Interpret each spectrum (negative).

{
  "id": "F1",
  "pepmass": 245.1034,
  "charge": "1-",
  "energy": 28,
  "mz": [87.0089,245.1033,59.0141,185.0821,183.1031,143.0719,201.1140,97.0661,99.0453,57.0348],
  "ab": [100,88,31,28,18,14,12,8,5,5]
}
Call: Composition C11H17O6-; not identified further. (p = 1.00). tR 365 s.

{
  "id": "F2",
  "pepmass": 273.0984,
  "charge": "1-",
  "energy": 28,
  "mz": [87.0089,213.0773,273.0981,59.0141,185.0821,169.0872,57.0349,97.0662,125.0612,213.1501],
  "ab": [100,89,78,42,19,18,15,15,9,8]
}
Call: Composition C12H17O7-; not identified further. (p = 0.99). tR 368 s.

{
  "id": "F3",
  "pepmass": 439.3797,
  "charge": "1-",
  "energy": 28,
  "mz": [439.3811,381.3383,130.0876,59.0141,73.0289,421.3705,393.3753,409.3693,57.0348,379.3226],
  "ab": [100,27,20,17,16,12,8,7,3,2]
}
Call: Composition C27H51O4-; not identified further. (p = 0.97). tR 368 s.

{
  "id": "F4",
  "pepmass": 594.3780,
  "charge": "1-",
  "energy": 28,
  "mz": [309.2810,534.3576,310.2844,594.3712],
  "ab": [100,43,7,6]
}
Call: Level 3: LPC 20:1 | C28H56NO7P | [M+HCOO]-. tR 371 s.

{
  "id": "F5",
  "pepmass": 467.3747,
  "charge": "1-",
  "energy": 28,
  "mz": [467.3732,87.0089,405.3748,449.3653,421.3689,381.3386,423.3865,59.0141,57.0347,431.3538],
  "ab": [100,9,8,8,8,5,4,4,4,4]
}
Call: Composition C28H51O5-; not identified further. (p = 0.99). tR 371 s.

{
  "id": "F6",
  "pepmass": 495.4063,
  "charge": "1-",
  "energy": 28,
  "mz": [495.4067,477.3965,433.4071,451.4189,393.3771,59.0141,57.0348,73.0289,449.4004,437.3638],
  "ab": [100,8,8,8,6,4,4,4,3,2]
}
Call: Composition C30H55O5-; not identified further. (p = 0.98). tR 372 s.

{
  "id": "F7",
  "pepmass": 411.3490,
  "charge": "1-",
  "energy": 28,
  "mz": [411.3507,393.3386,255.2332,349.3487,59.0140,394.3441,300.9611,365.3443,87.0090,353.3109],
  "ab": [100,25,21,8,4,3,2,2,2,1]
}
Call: Composition C25H47O4-; not identified further. (p = 1.00). tR 373 s.

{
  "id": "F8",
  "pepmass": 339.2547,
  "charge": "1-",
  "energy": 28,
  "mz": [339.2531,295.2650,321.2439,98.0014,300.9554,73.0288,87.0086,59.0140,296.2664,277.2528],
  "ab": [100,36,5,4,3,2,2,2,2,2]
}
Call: Likely formula C20H36O4 ([M-H]-, ion C20H35O4-). (p = 0.98). tR 373 s.

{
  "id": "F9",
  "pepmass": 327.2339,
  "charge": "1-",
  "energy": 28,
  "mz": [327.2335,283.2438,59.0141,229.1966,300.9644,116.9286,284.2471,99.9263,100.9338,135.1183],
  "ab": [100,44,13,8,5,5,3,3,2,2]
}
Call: Lipid FA 22:6 (C22H32O2, [M-H]-); chains and positions are not fixed. (p = 0.91). tR 374 s.

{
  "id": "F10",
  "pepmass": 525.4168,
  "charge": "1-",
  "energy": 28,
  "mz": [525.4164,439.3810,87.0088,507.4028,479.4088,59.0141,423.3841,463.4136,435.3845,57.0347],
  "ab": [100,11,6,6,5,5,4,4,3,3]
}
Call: Composition C31H57O6-; not identified further. (p = 0.98). tR 374 s.

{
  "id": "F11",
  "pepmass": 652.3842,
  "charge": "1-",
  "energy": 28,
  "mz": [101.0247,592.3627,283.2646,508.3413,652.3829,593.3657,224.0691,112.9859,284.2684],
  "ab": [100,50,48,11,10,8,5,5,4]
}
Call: Composition C31H59NO11P-; not identified further. Likely class: Glycerophospholipids. (p = 0.99). tR 374 s.

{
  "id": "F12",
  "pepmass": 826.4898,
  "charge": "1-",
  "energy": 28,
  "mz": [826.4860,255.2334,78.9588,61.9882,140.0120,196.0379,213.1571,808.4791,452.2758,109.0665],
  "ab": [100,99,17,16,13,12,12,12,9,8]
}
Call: Composition C43H73NO12P-; not identified further. (p = 0.96). tR 375 s.

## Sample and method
Organism or sample type: Mus musculus
Instrument: Thermo Q Exactive HF hybrid Orbitrap
Run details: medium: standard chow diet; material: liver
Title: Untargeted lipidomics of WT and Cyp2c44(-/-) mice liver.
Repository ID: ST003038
